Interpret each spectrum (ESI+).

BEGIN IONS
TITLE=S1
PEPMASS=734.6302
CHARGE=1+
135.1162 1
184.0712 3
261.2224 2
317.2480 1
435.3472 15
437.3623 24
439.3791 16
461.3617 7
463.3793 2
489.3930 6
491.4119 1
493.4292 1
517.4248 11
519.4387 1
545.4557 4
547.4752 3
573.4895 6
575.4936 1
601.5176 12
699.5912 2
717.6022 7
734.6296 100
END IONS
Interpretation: triacylglycerol; TG 42:3; C45H80O6; [M+NH4]+. Eluted at 9.0 min.
Peaks:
734.6296 = C45H84NO6+ precursor
717.6022 = C45H81O6+ loss of NH3
699.5912 = C45H79O5+ loss of H2O + NH3
601.5176 = C39H69O4+
573.4895 = C37H65O4+
545.4557 = C35H61O4+
517.4248 = C33H57O4+
489.3930 = C31H53O4+
463.3793 = C29H51O4+
461.3617 = C29H49O4+
439.3791 = C27H51O4+
437.3623 = C27H49O4+
435.3472 = C27H47O4+

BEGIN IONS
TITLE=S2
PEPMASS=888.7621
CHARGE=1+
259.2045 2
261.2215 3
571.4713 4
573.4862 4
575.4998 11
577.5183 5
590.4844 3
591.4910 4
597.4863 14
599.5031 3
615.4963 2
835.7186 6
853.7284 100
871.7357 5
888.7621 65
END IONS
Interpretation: Likely formula C55H98O7 ([M+NH4]+, ion C55H102NO7+). (p = 0.99). Eluted at 9.1 min.
Peaks:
888.7621 = C55H102NO7+ precursor
871.7357 = C55H99O7+ loss of NH3
853.7284 = C55H97O6+ loss of H2O + NH3
835.7186 = C55H95O5+ loss of 2 H2O + NH3
577.5183 = C37H69O4+
575.4998 = C37H67O4+
573.4862 = C37H65O4+
571.4713 = C37H63O4+

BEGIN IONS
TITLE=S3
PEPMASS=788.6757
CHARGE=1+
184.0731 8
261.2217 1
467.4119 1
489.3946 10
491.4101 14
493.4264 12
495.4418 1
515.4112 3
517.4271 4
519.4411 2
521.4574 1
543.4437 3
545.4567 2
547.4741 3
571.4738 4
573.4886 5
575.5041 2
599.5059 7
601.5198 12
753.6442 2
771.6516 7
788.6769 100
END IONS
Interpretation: [M+NH4]+ of TG 46:4, C49H86O6 (rule-based lipid annotation). Eluted at 9.4 min.
Peaks:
788.6769 = C49H90NO6+ precursor
771.6516 = C49H87O6+ loss of NH3
601.5198 = C39H69O4+
599.5059 = C39H67O4+
575.5041 = C37H67O4+
573.4886 = C37H65O4+
571.4738 = C37H63O4+
547.4741 = C35H63O4+
545.4567 = C35H61O4+
521.4574 = C33H61O4+
519.4411 = C33H59O4+
517.4271 = C33H57O4+
515.4112 = C33H55O4+
493.4264 = C31H57O4+
491.4101 = C31H55O4+
489.3946 = C31H53O4+
261.2217 = C18H29O+

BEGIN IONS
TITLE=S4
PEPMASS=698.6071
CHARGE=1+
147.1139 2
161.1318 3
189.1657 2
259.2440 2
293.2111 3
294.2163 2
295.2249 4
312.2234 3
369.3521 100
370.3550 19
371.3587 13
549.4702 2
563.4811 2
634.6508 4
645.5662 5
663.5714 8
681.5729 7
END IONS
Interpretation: Likely formula C45H76O4 ([M+NH4]+, ion C45H80NO4+). (p = 0.93). Eluted at 8.8 min.
Peaks:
663.5714 = C45H75O3+ loss of H2O + NH3
369.3521 = C27H45+
295.2249 = C18H31O3+

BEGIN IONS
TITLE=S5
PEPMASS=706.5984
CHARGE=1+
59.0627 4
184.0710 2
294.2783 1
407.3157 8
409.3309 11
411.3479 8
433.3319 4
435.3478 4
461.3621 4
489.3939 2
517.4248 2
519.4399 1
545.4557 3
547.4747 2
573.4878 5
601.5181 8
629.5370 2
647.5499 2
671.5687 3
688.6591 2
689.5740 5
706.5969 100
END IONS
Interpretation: Level 3: TG 40:3 | C43H76O6 | [M+NH4]+. Eluted at 8.6 min.
Peaks:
706.5969 = C43H80NO6+ precursor
689.5740 = C43H77O6+ loss of NH3
647.5499 = C40H73NO5+•
629.5370 = C40H71NO4+•
601.5181 = C39H69O4+
573.4878 = C37H65O4+
545.4557 = C35H61O4+
519.4399 = C33H59O4+
517.4248 = C33H57O4+
489.3939 = C31H53O4+
461.3621 = C29H49O4+
435.3478 = C27H47O4+
433.3319 = C27H45O4+
411.3479 = C25H47O4+
409.3309 = C25H45O4+
407.3157 = C25H43O4+
294.2783 = C19H36NO+

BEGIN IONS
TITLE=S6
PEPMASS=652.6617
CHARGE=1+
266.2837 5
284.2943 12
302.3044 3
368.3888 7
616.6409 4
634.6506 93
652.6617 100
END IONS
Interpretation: Lipid Cer 42:0;O2 (C42H85NO3, [M+H]+), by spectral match. Eluted at 9.0 min.
Peaks:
652.6617 = C42H86NO3+ precursor
634.6506 = C42H84NO2+ loss of H2O
616.6409 = C42H82NO+ loss of 2 H2O
368.3888 = C24H50NO+
302.3044 = C18H40NO2+
284.2943 = C18H38NO+
266.2837 = C18H36N+

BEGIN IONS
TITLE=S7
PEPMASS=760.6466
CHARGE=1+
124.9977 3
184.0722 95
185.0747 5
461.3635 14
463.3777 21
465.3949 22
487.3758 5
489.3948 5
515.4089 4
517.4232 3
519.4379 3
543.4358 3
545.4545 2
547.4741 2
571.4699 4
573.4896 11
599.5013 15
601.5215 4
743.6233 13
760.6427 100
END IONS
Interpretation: Lipid: TG 44:4 (C47H82O6, [M+NH4]+). Eluted at 9.1 min.
Peaks:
760.6427 = C47H86NO6+ precursor
601.5215 = C39H69O4+
599.5013 = C39H67O4+
573.4896 = C37H65O4+
571.4699 = C37H63O4+
489.3948 = C31H53O4+
487.3758 = C31H51O4+
465.3949 = C29H53O4+
463.3777 = C29H51O4+
461.3635 = C29H49O4+

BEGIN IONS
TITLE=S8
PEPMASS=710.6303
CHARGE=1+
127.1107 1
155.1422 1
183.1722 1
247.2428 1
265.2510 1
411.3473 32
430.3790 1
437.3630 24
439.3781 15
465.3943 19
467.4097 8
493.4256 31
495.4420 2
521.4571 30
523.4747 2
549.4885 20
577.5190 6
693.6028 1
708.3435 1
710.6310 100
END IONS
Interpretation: triacylglycerol; TG 40:1; C43H80O6; [M+NH4]+. Eluted at 9.2 min.
Peaks:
710.6310 = C43H84NO6+ precursor
693.6028 = C43H81O6+ loss of NH3
577.5190 = C37H69O4+
549.4885 = C35H65O4+
521.4571 = C33H61O4+
495.4420 = C31H59O4+
493.4256 = C31H57O4+
467.4097 = C29H55O4+
465.3943 = C29H53O4+
439.3781 = C27H51O4+
437.3630 = C27H49O4+
411.3473 = C25H47O4+

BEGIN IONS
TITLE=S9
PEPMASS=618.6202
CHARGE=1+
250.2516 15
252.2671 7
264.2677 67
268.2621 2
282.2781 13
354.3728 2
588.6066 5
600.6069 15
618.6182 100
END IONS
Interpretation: Composition C41H80NO2+; not identified further. (p = 1.00). Eluted at 8.7 min.
Peaks:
618.6182 = C41H80NO2+ precursor
600.6069 = C41H78NO+ loss of H2O
588.6066 = C40H78NO+ loss of CH2O
282.2781 = C18H36NO+
264.2677 = C18H34N+
252.2671 = C17H34N+
250.2516 = C17H32N+

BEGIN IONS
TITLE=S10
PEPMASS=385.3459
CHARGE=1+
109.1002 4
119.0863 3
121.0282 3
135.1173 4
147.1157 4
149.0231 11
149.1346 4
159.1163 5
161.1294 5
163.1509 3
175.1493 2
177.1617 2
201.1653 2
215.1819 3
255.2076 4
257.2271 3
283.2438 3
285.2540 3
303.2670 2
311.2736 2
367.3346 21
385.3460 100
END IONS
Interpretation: Composition C27H45O+; not identified further. (p = 1.00). Eluted at 8.9 min.
Ranked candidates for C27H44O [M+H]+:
Occelasterol, CCC(C)C=CC(C)C1CCC2C3CC=C4CC(O)CCC4(C)C3CCC12C, p=0.08
Previtamin D3, CC1=C(C=CC2=CCCC3(C)C2CCC3C(C)CCCC(C)C)CC(O)CC1, p=0.08
CC(C)=CCCC(C)C1CCC2C3CC=C4CCCC(O)C4(C)C3CCC12C, p=0.08
not listed, p=0.76
Peaks:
385.3460 = C27H45O+ precursor
367.3346 = C27H43+ loss of H2O
311.2736 = C23H35+ loss of C4H10O
303.2670 = C21H35O+ loss of C6H10
257.2271 = C19H29+
159.1163 = C12H15+
147.1157 = C11H15+
135.1173 = C10H15+
119.0863 = C9H11+
109.1002 = C8H13+

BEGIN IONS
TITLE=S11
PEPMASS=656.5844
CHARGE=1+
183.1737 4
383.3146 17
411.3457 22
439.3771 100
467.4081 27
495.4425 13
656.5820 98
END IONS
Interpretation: triacylglycerol; TG 36:0; C39H74O6; [M+NH4]+. Eluted at 8.7 min.
Peaks:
656.5820 = C39H78NO6+ precursor
495.4425 = C31H59O4+
467.4081 = C29H55O4+
439.3771 = C27H51O4+
411.3457 = C25H47O4+
383.3146 = C23H43O4+
183.1737 = C12H23O+

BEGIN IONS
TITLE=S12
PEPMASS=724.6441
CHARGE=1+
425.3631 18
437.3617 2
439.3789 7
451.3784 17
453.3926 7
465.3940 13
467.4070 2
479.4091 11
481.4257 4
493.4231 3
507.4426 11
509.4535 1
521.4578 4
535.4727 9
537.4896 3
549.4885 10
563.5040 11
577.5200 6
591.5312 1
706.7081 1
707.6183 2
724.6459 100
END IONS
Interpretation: [M+NH4]+ of TG 41:1, C44H82O6 (rule-based lipid annotation). Eluted at 9.3 min.
Peaks:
724.6459 = C44H86NO6+ precursor
707.6183 = C44H83O6+ loss of NH3
591.5312 = C38H71O4+
577.5200 = C37H69O4+
563.5040 = C36H67O4+
549.4885 = C35H65O4+
537.4896 = C34H65O4+
535.4727 = C34H63O4+
521.4578 = C33H61O4+
509.4535 = C32H61O4+
507.4426 = C32H59O4+
493.4231 = C31H57O4+
481.4257 = C30H57O4+
479.4091 = C30H55O4+
467.4070 = C29H55O4+
465.3940 = C29H53O4+
453.3926 = C28H53O4+
451.3784 = C28H51O4+
439.3789 = C27H51O4+
437.3617 = C27H49O4+
425.3631 = C26H49O4+

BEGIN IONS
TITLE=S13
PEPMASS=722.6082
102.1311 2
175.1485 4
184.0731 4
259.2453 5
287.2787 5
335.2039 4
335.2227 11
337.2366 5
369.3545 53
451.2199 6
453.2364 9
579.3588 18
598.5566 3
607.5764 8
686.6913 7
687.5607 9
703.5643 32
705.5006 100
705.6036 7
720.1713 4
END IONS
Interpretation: Unassigned. Eluted at 8.8 min.

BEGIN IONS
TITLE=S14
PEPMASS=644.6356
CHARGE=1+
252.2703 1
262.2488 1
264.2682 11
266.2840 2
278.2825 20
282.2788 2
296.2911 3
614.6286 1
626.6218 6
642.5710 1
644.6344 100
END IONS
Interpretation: ceramide; Cer 43:2;O2; C43H83NO3; [M+H-H2O]+. Eluted at 8.6 min.
Peaks:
644.6344 = C43H82NO2+ precursor
626.6218 = C43H80NO+ loss of H2O
282.2788 = C18H36NO+
278.2825 = C19H36N+
266.2840 = C18H36N+
264.2682 = C18H34N+

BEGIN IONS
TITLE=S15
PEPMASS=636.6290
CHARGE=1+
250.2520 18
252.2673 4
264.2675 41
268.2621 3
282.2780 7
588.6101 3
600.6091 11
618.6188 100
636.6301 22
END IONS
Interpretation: [M+H]+ of Cer 41:1;O2, C41H81NO3 (rule-based lipid annotation). Eluted at 8.7 min.
Peaks:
636.6301 = C41H82NO3+ precursor
618.6188 = C41H80NO2+ loss of H2O
600.6091 = C41H78NO+ loss of 2 H2O
282.2780 = C18H36NO+
264.2675 = C18H34N+
250.2520 = C17H32N+

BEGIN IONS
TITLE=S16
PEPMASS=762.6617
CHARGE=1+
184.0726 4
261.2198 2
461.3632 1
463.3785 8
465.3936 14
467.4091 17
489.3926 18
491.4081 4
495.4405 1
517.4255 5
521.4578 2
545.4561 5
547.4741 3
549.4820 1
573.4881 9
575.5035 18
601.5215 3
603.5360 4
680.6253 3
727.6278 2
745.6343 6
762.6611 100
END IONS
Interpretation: [M+NH4]+ of TG 44:3, C47H84O6 (rule-based lipid annotation). Only the total of carbons and double bonds is known. Eluted at 9.4 min.
Peaks:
762.6611 = C47H88NO6+ precursor
745.6343 = C47H85O6+ loss of NH3
603.5360 = C39H71O4+
601.5215 = C39H69O4+
575.5035 = C37H67O4+
573.4881 = C37H65O4+
547.4741 = C35H63O4+
545.4561 = C35H61O4+
521.4578 = C33H61O4+
517.4255 = C33H57O4+
495.4405 = C31H59O4+
491.4081 = C31H55O4+
489.3926 = C31H53O4+
467.4091 = C29H55O4+
465.3936 = C29H53O4+
463.3785 = C29H51O4+
461.3632 = C29H49O4+
261.2198 = C18H29O+

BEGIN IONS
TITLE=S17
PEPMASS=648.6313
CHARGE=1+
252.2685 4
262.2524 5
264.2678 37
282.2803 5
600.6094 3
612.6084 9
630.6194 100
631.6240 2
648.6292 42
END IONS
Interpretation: Lipid: Cer 18:1;O2/24:1 (C42H81NO3, [M+H]+). Eluted at 8.5 min.
Peaks:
648.6292 = C42H82NO3+ precursor
630.6194 = C42H80NO2+ loss of H2O
612.6084 = C42H78NO+ loss of 2 H2O
282.2803 = C18H36NO+
264.2678 = C18H34N+
262.2524 = C18H32N+

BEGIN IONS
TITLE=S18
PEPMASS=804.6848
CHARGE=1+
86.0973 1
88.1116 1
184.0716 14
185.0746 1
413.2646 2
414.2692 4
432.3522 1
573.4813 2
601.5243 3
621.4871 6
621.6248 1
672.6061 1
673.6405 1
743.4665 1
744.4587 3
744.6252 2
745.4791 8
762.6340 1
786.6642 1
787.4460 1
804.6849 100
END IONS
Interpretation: ether phosphatidylcholine; PC O-38:0; C46H94NO7P; [M+H]+. Eluted at 9.0 min.
Peaks:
804.6849 = C46H95NO7P+ precursor
744.6252 = C43H87NO6P+ loss of C3H8O
672.6061 = C40H83NO4P+
621.4871 = C34H70O7P+
413.2646 = C19H42O7P+
184.0716 = C9H12O4+•
88.1116 = C5H14N+

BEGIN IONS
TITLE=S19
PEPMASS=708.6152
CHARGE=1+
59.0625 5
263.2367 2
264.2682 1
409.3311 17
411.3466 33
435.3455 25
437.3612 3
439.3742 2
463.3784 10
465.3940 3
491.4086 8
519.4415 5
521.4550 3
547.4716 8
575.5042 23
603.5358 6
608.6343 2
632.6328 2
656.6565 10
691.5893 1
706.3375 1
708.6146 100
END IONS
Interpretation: Level 3: TG 40:2 | C43H78O6 | [M+NH4]+. Sum composition; the individual chains are not resolved. Eluted at 8.9 min.
Peaks:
708.6146 = C43H82NO6+ precursor
608.6343 = C40H82NO2+ loss of C3O4
575.5042 = C37H67O4+
547.4716 = C35H63O4+
521.4550 = C33H61O4+
519.4415 = C33H59O4+
491.4086 = C31H55O4+
465.3940 = C29H53O4+
463.3784 = C29H51O4+
439.3742 = C27H51O4+
437.3612 = C27H49O4+
435.3455 = C27H47O4+
411.3466 = C25H47O4+
409.3311 = C25H45O4+
263.2367 = C18H31O+

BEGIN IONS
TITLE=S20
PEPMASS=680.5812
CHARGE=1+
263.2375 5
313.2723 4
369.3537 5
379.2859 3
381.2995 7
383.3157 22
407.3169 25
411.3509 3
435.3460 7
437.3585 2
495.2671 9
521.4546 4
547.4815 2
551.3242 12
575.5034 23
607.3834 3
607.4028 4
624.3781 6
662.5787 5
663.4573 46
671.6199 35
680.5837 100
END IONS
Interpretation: triacylglycerol; TG 38:2; C41H74O6; [M+NH4]+. Eluted at 8.6 min.
Peaks:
680.5837 = C41H78NO6+ precursor
575.5034 = C37H67O4+
521.4546 = C33H61O4+
437.3585 = C27H49O4+
435.3460 = C27H47O4+
407.3169 = C25H43O4+
383.3157 = C23H43O4+
381.2995 = C23H41O4+
379.2859 = C23H39O4+
313.2723 = C19H37O3+
263.2375 = C18H31O+

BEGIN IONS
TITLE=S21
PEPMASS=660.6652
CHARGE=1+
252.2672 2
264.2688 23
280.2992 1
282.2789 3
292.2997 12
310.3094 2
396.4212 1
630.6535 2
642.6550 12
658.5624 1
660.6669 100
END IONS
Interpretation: Cer 44:1;O2, C44H87NO3, [M+H-H2O]+; ceramide by its class-specific fragments. Eluted at 9.3 min.
Peaks:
660.6669 = C44H86NO2+ precursor
642.6550 = C44H84NO+ loss of H2O
630.6535 = C43H84NO+ loss of CH2O
310.3094 = C20H40NO+
292.2997 = C20H38N+
282.2789 = C18H36NO+
264.2688 = C18H34N+
252.2672 = C17H34N+

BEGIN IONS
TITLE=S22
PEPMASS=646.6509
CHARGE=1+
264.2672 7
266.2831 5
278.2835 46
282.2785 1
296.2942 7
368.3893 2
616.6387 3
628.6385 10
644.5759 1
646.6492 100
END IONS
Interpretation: Composition C43H84NO2+; not identified further. (p = 0.99). Eluted at 9.0 min.
Peaks:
646.6492 = C43H84NO2+ precursor
628.6385 = C43H82NO+ loss of H2O
616.6387 = C42H82NO+ loss of CH2O
296.2942 = C19H38NO+
278.2835 = C19H36N+
266.2831 = C18H36N+
264.2672 = C18H34N+

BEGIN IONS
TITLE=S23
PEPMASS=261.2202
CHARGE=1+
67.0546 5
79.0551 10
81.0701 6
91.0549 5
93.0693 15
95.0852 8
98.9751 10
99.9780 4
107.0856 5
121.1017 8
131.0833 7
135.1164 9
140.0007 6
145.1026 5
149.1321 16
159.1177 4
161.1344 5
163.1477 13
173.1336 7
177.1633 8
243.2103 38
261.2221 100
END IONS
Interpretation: Composition C18H29O+; not identified further. (p = 1.00). Eluted at 9.3 min.
Peaks:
261.2221 = C18H29O+ precursor
243.2103 = C18H27+ loss of H2O
177.1633 = C13H21+ loss of C5H8O
163.1477 = C12H19+ loss of C6H10O
149.1321 = C11H17+
135.1164 = C10H15+
121.1017 = C9H13+
107.0856 = C8H11+
95.0852 = C7H11+
93.0693 = C7H9+
91.0549 = C7H7+
81.0701 = C6H9+
79.0551 = C6H7+
67.0546 = C5H7+

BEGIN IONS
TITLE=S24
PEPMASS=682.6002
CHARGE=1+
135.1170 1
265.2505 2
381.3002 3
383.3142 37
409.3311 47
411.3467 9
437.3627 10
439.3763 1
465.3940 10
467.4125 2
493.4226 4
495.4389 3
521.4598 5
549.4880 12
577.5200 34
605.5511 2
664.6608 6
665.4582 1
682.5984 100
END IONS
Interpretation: Composition C41H80NO6+; not identified further. (p = 0.99). Eluted at 8.8 min.
Peaks:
682.5984 = C41H80NO6+ precursor
605.5511 = C39H73O4+ loss of C2H7NO2
549.4880 = C35H65O4+
495.4389 = C31H59O4+
493.4226 = C31H57O4+
465.3940 = C29H53O4+
437.3627 = C27H49O4+
411.3467 = C25H47O4+
409.3311 = C25H45O4+
383.3142 = C23H43O4+
381.3002 = C23H41O4+

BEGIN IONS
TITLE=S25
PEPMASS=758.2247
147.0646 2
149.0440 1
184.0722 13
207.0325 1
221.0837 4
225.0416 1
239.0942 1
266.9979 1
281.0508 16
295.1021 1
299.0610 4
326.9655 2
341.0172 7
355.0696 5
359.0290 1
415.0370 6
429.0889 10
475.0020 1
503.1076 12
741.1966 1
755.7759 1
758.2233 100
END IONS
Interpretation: Unassigned. Eluted at 8.6 min.

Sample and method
Method: QTOF positive mode
Run type: pooled QC
Title: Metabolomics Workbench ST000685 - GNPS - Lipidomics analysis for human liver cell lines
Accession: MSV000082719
